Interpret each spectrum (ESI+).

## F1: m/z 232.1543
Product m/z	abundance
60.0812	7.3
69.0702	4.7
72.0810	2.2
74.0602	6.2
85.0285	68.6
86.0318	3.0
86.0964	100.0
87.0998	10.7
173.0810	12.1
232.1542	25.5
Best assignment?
Lipid: CAR 4:0 (C11H21NO4, [M+H]+). Observed at 41 s.
Fragment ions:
- m/z 60.0812 C3H10N+
- m/z 69.0702 C5H9+
- m/z 74.0602 C3H8NO+
- m/z 85.0285 C4H5O2+
- m/z 86.0964 C5H12N+
- m/z 173.0810 C8H13O4+ (C3H9N lost)
- m/z 232.1542 C11H22NO4+ (precursor)

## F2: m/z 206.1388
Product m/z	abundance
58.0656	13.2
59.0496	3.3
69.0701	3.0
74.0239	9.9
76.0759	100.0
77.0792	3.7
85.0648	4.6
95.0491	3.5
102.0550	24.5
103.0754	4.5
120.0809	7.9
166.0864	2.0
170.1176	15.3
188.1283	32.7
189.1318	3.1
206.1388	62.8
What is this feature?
[M+H]+ of Dexpanthenol (C9H19NO4); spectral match. CC(C)(CO)C(O)C(=O)NCCCO. Observed at 36 s.
Fragment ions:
- m/z 58.0656 C3H8N+
- m/z 59.0496 C3H7O+
- m/z 69.0701 C5H9+
- m/z 74.0239 C2H4NO2+
- m/z 76.0759 C3H10NO+
- m/z 85.0648 C5H9O+
- m/z 95.0491 C6H7O+
- m/z 102.0550 C4H8NO2+ from *C(=O)NCCCO
- m/z 103.0754 C5H11O2+ from *C(O)C(C)(C)CO
- m/z 170.1176 C9H16NO2+ (2 H2O lost)
- m/z 188.1283 C9H18NO3+ (H2O lost)
- m/z 206.1388 C9H20NO4+ (precursor)

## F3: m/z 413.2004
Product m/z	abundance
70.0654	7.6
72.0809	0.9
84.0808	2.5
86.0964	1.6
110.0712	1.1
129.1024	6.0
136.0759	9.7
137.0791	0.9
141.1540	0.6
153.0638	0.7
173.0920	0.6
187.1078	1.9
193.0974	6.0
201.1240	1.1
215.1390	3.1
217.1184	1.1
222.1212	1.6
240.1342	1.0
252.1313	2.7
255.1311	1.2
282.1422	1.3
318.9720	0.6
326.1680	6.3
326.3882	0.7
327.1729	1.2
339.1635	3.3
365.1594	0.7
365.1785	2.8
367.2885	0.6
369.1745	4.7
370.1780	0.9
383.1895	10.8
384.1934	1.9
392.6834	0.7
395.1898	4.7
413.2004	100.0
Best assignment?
C16H30N4NaO7+; most likely C16H30N4O7 as [M+Na]+. No structure assigned. Observed at 43 s.
Fragment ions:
- m/z 70.0654 C4H8N+
- m/z 72.0809 C4H10N+
- m/z 84.0808 C5H10N+
- m/z 86.0964 C5H12N+
- m/z 110.0712 C5H8N3+
- m/z 129.1024 C6H13N2O+
- m/z 136.0759 C8H10NO+
- m/z 153.0638 C5H10N2NaO2+
- m/z 173.0920 C7H13N2O3+
- m/z 187.1078 C8H15N2O3+
- m/z 193.0974 C10H13N2O2+
- m/z 201.1240 C9H17N2O3+
- m/z 215.1390 C10H19N2O3+
- m/z 217.1184 C9H17N2O4+
- m/z 222.1212 C9H17N3NaO2+
- m/z 240.1342 C11H18N3O3+
- m/z 252.1313 C10H19N3NaO3+
- m/z 255.1311 C10H20N2NaO4+
- m/z 282.1422 C11H21N3NaO4+
- m/z 326.1680 C13H25N3NaO5+ (C3H5NO2 lost)
- m/z 339.1635 C13H24N4NaO5+ (C3H6O2 lost)
- m/z 369.1745 C14H26N4NaO6+ (C2H4O lost)
- m/z 383.1895 C15H28N4NaO6+ (CH2O lost)
- m/z 395.1898 C16H28N4NaO6+ (H2O lost)
- m/z 413.2004 C16H30N4NaO7+ (precursor)

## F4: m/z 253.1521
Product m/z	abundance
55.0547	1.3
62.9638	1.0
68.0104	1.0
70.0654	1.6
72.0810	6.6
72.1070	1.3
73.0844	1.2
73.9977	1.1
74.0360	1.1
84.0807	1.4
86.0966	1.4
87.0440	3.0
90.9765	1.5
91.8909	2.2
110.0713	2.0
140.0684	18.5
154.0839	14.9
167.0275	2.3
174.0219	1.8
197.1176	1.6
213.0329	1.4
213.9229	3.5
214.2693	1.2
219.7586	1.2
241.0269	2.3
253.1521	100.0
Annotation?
C11H22N2NaO3+; most likely C11H22N2O3 as [M+Na]+. No structure assigned. Likely class: Carboxylic acids and derivatives. Observed at 43 s.
Fragment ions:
- m/z 55.0547 C4H7+
- m/z 68.0104 CH3NNaO+
- m/z 70.0654 C4H8N+
- m/z 72.0810 C4H10N+
- m/z 84.0807 C5H10N+
- m/z 86.0966 C5H12N+
- m/z 87.0440 C4H7O2+
- m/z 140.0684 C5H11NNaO2+
- m/z 154.0839 C6H13NNaO2+ (C5H9NO lost)
- m/z 197.1176 C11H17O3+ (H5N2Na lost)
- m/z 253.1521 C11H22N2NaO3+ (precursor)
Ranked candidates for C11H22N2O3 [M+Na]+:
- Leucylvaline, CC(C)CC(N)C(=O)NC(C(=O)O)C(C)C: 0.06
- Valylleucine, CC(C)CC(NC(=O)C(N)C(C)C)C(=O)O: 0.06
- ValylIsoleucine, CCC(C)C(NC(=O)C(N)C(C)C)C(=O)O: 0.06
- none of these: 0.82

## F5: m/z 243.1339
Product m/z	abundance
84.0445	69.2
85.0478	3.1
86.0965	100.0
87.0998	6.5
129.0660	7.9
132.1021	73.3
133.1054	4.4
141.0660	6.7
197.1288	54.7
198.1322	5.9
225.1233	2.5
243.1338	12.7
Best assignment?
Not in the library, but it fragments like Pyroglutamylvaline (CC(C)C(NC(=O)C1CCC(=O)N1)C(=O)O) offset by +14.0157 = +CH2. Ion C11H19N2O4+, neutral C11H18N2O4. Suggests one more CH2 (methylated form or homolog). The formula is firmer than the structure. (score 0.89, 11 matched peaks). Observed at 42 s.
Fragment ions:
- m/z 84.0445 C4H6NO+
- m/z 86.0965 C5H12N+
- m/z 129.0660 C5H9N2O2+
- m/z 132.1021 C6H14NO2+
- m/z 197.1288 C10H17N2O2+ (CH2O2 lost)
- m/z 225.1233 C11H17N2O3+ (H2O lost)
- m/z 243.1338 C11H19N2O4+ (precursor)

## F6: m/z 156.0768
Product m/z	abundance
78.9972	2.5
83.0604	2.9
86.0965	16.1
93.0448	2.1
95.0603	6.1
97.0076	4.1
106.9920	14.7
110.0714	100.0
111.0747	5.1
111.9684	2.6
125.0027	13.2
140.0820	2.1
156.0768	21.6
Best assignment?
[M+H]+ of C6H9N3O2: histidine, NC(Cc1c[nH]cn1)C(=O)O. Likely class: Carboxylic acids and derivatives. Observed at 38 s.
Fragment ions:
- m/z 95.0603 C5H7N2+ (CH3NO2 lost)
- m/z 110.0714 C5H8N3+ histidine immonium
- m/z 156.0768 C6H10N3O2+ (precursor)
Ranked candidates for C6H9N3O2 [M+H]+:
- histidine, NC(Cc1c[nH]cn1)C(=O)O: 0.94
- none of these: 0.06

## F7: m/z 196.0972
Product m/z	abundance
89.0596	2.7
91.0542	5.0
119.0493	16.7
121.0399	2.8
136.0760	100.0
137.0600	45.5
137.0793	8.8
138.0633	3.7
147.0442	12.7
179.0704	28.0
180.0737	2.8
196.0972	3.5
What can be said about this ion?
[M+H]+, C10H13NO3, COC(=O)C(N)Cc1ccc(O)cc1, Tyrosine methyl ester [level 2] Regioisomers cannot be ruled out by MS2. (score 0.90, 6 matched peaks). Observed at 40 s.
Fragment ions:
- m/z 91.0542 C7H7+ benzyl/tropylium
- m/z 119.0493 C8H7O+ (C2H7NO2 lost)
- m/z 136.0760 C8H10NO+ tyrosine immonium
- m/z 137.0600 C8H9O2+ (C2H5NO lost)
- m/z 147.0442 C9H7O2+ (CH7NO lost)
- m/z 179.0704 C10H11O3+ (NH3 lost)
- m/z 196.0972 C10H14NO3+ (precursor)

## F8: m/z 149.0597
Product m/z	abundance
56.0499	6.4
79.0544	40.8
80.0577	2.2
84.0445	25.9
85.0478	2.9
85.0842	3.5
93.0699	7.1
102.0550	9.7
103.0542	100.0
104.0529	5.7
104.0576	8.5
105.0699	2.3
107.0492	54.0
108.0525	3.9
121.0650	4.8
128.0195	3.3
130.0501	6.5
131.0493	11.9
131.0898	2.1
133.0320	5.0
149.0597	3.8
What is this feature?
C9H9O2+; most likely C9H8O2 as [M+H]+. No structure assigned. Observed at 32 s.
Fragment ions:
- m/z 79.0544 C6H7+ (C3H2O2 lost)
- m/z 93.0699 C7H9+ (C2O2 lost)
- m/z 103.0542 C8H7+ (CH2O2 lost)
- m/z 107.0492 C7H7O+ (C2H2O lost)
- m/z 121.0650 C8H9O+ (CO lost)
- m/z 131.0493 C9H7O+ (H2O lost)
- m/z 149.0597 C9H9O2+ (precursor)

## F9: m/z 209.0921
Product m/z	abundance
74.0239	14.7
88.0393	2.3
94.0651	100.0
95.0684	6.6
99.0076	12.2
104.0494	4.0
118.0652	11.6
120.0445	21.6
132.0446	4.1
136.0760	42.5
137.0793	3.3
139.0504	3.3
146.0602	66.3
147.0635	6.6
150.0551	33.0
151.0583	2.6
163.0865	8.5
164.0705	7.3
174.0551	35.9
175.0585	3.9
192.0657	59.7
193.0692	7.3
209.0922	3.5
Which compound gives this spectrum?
Putatively Kynurenine (C10H12N2O3, [M+H]+): Nc1ccccc1C(=O)CC(N)C(=O)O. Class: Organooxygen compounds. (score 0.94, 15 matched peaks). Observed at 33 s.
Fragment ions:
- m/z 74.0239 C2H4NO2+
- m/z 88.0393 C3H6NO2+
- m/z 94.0651 C6H8N+ from *c1ccccc1N
- m/z 99.0076 C4H3O3+
- m/z 104.0494 C7H6N+
- m/z 118.0652 C8H8N+ (C2H5NO3 lost)
- m/z 120.0445 C7H6NO+ from *C(=O)c1ccccc1N
- m/z 132.0446 C8H6NO+ (C2H7NO2 lost)
- m/z 136.0760 C8H10NO+ from *CC(=O)c1ccccc1N
- m/z 146.0602 C9H8NO+ (CH5NO2 lost)
- m/z 150.0551 C8H8NO2+ (C2H5NO lost)
- m/z 163.0865 C9H11N2O+ (CH2O2 lost)
- m/z 164.0705 C9H10NO2+ (CH3NO lost)
- m/z 174.0551 C10H8NO2+ (H2O + NH3 lost)
- m/z 192.0657 C10H10NO3+ (NH3 lost)
- m/z 209.0922 C10H13N2O3+ (precursor)

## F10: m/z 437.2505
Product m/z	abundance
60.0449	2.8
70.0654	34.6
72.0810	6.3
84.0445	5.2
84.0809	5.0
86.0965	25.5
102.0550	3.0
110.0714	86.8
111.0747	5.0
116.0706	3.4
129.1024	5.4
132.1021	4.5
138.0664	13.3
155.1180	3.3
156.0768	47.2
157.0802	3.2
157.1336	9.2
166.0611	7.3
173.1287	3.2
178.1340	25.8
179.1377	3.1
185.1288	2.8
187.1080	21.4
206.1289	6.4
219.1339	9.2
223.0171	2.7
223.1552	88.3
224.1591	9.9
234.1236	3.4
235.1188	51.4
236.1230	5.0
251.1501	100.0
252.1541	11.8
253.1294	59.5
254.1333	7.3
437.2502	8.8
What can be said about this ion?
C20H33N6O5+; most likely C20H32N6O5 as [M+H]+. No structure assigned. Observed at 34 s.
Fragment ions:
- m/z 70.0654 C4H8N+
- m/z 72.0810 C4H10N+
- m/z 84.0445 C4H6NO+
- m/z 84.0809 C5H10N+
- m/z 86.0965 C5H12N+
- m/z 110.0714 C5H8N3+
- m/z 129.1024 C6H13N2O+
- m/z 132.1021 C6H14NO2+
- m/z 138.0664 C6H8N3O+
- m/z 156.0768 C6H10N3O2+
- m/z 157.1336 C8H17N2O+
- m/z 166.0611 C7H8N3O2+
- m/z 178.1340 C10H16N3+
- m/z 187.1080 C8H15N2O3+
- m/z 206.1289 C11H16N3O+
- m/z 219.1339 C9H19N2O4+
- m/z 223.1552 C11H19N4O+
- m/z 235.1188 C11H15N4O2+
- m/z 251.1501 C12H19N4O2+
- m/z 253.1294 C11H17N4O3+
- m/z 437.2502 C20H33N6O5+ (precursor)

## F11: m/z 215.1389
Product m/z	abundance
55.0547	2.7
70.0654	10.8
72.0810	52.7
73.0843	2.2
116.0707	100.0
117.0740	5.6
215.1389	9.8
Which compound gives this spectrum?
Valylproline, C10H18N2O3, [M+H]+, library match (level 2). SMILES CC(C)C(N)C(=O)N1CCCC1C(=O)O. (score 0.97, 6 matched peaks). Observed at 35 s.
Fragment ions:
- m/z 55.0547 C4H7+
- m/z 70.0654 C4H8N+ pyrrolinium (proline/pyrrolidine immonium)
- m/z 72.0810 C4H10N+ valine immonium
- m/z 116.0707 C5H10NO2+ from *N1CCCC1C(=O)O
- m/z 215.1389 C10H19N2O3+ (precursor)

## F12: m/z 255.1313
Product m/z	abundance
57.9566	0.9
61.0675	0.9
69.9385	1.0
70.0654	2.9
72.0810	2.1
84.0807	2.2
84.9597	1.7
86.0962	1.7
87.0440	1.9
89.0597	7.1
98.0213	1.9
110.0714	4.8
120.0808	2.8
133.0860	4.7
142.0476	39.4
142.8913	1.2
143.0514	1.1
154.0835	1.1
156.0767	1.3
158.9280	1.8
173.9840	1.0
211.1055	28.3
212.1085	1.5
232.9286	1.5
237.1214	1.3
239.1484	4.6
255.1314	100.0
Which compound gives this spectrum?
C10H20N2NaO4+; most likely C10H20N2O4 as [M+Na]+. No structure assigned. Likely class: Carboxylic acids and derivatives. Observed at 39 s.
Fragment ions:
- m/z 70.0654 C4H8N+
- m/z 72.0810 C4H10N+
- m/z 84.0807 C5H10N+
- m/z 86.0962 C5H12N+
- m/z 87.0440 C4H7O2+
- m/z 89.0597 C4H9O2+
- m/z 98.0213 C2H5NNaO2+
- m/z 120.0808 C8H10N+
- m/z 133.0860 C6H13O3+
- m/z 142.0476 C4H9NNaO3+
- m/z 211.1055 C8H16N2NaO3+ (C2H4O lost)
- m/z 255.1314 C10H20N2NaO4+ (precursor)

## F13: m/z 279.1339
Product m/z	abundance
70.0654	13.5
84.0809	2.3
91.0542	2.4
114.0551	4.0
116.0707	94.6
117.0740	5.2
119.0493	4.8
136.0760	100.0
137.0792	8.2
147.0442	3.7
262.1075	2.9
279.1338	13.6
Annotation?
[M+H]+ of tyrosyl-proline (C14H18N2O4); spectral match. NC(Cc1ccc(O)cc1)C(=O)N1CCCC1C(=O)O. (Organic acids and derivatives / Carboxylic acids and derivatives). Observed at 41 s.
Fragment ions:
- m/z 70.0654 C4H8N+ pyrrolinium (proline/pyrrolidine immonium)
- m/z 84.0809 C5H10N+
- m/z 91.0542 C7H7+ benzyl/tropylium
- m/z 114.0551 C5H8NO2+ from *N1CCCC1C(=O)O
- m/z 116.0707 C5H10NO2+ from *N1CCCC1C(=O)O
- m/z 119.0493 C8H7O+
- m/z 136.0760 C8H10NO+ tyrosine immonium
- m/z 147.0442 C9H7O2+
- m/z 262.1075 C14H16NO4+ (NH3 lost)
- m/z 279.1338 C14H19N2O4+ (precursor)

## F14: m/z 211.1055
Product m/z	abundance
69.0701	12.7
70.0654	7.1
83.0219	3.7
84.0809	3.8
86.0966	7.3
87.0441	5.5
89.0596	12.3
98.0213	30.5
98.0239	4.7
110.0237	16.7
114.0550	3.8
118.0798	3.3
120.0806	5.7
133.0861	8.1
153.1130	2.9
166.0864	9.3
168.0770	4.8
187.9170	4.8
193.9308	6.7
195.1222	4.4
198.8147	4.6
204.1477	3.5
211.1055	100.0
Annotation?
C8H16N2NaO3+; most likely C8H16N2O3 as [M+Na]+. No structure assigned. Likely class: Carboxylic acids and derivatives. Observed at 40 s.
Fragment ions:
- m/z 69.0701 C5H9+
- m/z 70.0654 C4H8N+
- m/z 84.0809 C5H10N+
- m/z 86.0966 C5H12N+
- m/z 87.0441 C4H7O2+
- m/z 89.0596 C4H9O2+
- m/z 98.0213 C2H5NNaO2+
- m/z 98.0239 C4H4NO2+
- m/z 110.0237 C5H4NO2+
- m/z 114.0550 C5H8NO2+ (C3H8NNaO lost)
- m/z 120.0806 C8H10N+ (H6NNaO3 lost)
- m/z 133.0861 C6H13O3+ (C2H3N2Na lost)
- m/z 211.1055 C8H16N2NaO3+ (precursor)

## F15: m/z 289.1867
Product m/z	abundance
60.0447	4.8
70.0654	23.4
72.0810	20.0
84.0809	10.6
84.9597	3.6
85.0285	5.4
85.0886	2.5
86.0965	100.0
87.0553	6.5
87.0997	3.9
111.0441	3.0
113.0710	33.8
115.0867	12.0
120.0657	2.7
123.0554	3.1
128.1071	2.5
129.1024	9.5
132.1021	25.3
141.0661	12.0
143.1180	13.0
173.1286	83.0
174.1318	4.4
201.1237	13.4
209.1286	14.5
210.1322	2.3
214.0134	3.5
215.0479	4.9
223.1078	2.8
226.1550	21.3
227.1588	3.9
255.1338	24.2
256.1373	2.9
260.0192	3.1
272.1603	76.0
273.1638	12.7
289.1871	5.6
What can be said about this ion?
C12H25N4O4+; most likely C12H24N4O4 as [M+H]+. No structure assigned. Observed at 34 s.
Fragment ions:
- m/z 60.0447 C2H6NO+
- m/z 70.0654 C4H8N+
- m/z 72.0810 C4H10N+
- m/z 84.0809 C5H10N+
- m/z 85.0285 C4H5O2+
- m/z 86.0965 C5H12N+
- m/z 87.0553 C3H7N2O+
- m/z 113.0710 C5H9N2O+
- m/z 115.0867 C5H11N2O+
- m/z 129.1024 C6H13N2O+
- m/z 132.1021 C6H14NO2+
- m/z 141.0661 C6H9N2O2+
- m/z 143.1180 C7H15N2O+
- m/z 173.1286 C8H17N2O2+
- m/z 201.1237 C9H17N2O3+ (C3H8N2O lost)
- m/z 209.1286 C11H17N2O2+ (CH8N2O2 lost)
- m/z 226.1550 C11H20N3O2+ (CH5NO2 lost)
- m/z 272.1603 C12H22N3O4+ (NH3 lost)
- m/z 289.1871 C12H25N4O4+ (precursor)

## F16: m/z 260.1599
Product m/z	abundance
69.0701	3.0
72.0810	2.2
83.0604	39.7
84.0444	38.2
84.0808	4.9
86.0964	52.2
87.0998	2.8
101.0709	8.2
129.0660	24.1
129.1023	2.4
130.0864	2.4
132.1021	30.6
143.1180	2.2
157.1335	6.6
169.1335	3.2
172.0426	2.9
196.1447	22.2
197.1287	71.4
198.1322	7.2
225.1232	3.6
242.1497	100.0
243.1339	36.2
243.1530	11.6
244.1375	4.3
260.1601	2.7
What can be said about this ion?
C11H22N3O4+; most likely C11H21N3O4 as [M+H]+. No structure assigned. Likely class: Carboxylic acids and derivatives. Observed at 31 s.
Fragment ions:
- m/z 83.0604 C4H7N2+
- m/z 84.0444 C4H6NO+
- m/z 84.0808 C5H10N+
- m/z 86.0964 C5H12N+
- m/z 101.0709 C4H9N2O+
- m/z 129.0660 C5H9N2O2+
- m/z 132.1021 C6H14NO2+
- m/z 157.1335 C8H17N2O+
- m/z 196.1447 C10H18N3O+ (CH2O2 + H2O lost)
- m/z 197.1287 C10H17N2O2+ (CH5NO2 lost)
- m/z 242.1497 C11H20N3O3+ (H2O lost)
- m/z 243.1339 C11H19N2O4+ (NH3 lost)
- m/z 260.1601 C11H22N3O4+ (precursor)
Ranked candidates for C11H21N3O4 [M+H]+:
- Gln-Ile, CCC(C)C(NC(=O)C(N)CCC(N)=O)C(=O)O: 0.10
- Gln-Leu, CC(C)CC(NC(=O)C(N)CCC(N)=O)C(=O)O: 0.06
- none of these: 0.84

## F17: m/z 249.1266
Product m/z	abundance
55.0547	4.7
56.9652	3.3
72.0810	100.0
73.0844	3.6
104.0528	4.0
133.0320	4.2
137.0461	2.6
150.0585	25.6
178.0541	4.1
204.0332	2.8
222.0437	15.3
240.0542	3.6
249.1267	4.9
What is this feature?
[M+H]+ of C10H20N2O3S; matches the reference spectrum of CSCCC(NC(=O)C(N)C(C)C)C(=O)O. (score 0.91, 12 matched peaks). Observed at 33 s.
Fragment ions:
- m/z 55.0547 C4H7+
- m/z 72.0810 C4H10N+ valine immonium
- m/z 104.0528 C4H10NS+
- m/z 133.0320 C5H9O2S+ from *C(CCSC)C(=O)O
- m/z 150.0585 C5H12NO2S+ from *NC(CCSC)C(=O)O
- m/z 249.1267 C10H21N2O3S+ (precursor)

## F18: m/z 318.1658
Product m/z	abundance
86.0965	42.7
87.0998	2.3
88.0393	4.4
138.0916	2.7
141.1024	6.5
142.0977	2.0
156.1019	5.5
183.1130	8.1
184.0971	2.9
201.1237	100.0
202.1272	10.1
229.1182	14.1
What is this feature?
C13H24N3O6+; most likely C13H23N3O6 as [M+H]+. No structure assigned. Likely class: Polypeptides. Observed at 41 s.
Fragment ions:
- m/z 86.0965 C5H12N+
- m/z 88.0393 C3H6NO2+
- m/z 141.1024 C7H13N2O+
- m/z 156.1019 C8H14NO2+
- m/z 183.1130 C9H15N2O2+
- m/z 201.1237 C9H17N2O3+
- m/z 229.1182 C10H17N2O4+ (C3H7NO2 lost)
Ranked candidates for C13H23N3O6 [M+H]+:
- Asp-Leu-Ala, CC(C)CC(NC(=O)C(N)CC(=O)O)C(=O)NC(C)C(=O)O: 0.12
- Asp-Ile-Ala, CCC(C)C(NC(=O)C(N)CC(=O)O)C(=O)NC(C)C(=O)O: 0.07
- none of these: 0.81

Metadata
Organism: Homo sapiens
Instrument: Q Exactive
Study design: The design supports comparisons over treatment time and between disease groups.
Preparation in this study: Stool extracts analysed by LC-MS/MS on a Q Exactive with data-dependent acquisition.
Material: feces
Time: week 2
Clinical group: inflammatory bowel disease
Project: Untargeted Metabolomics Samples UCSD
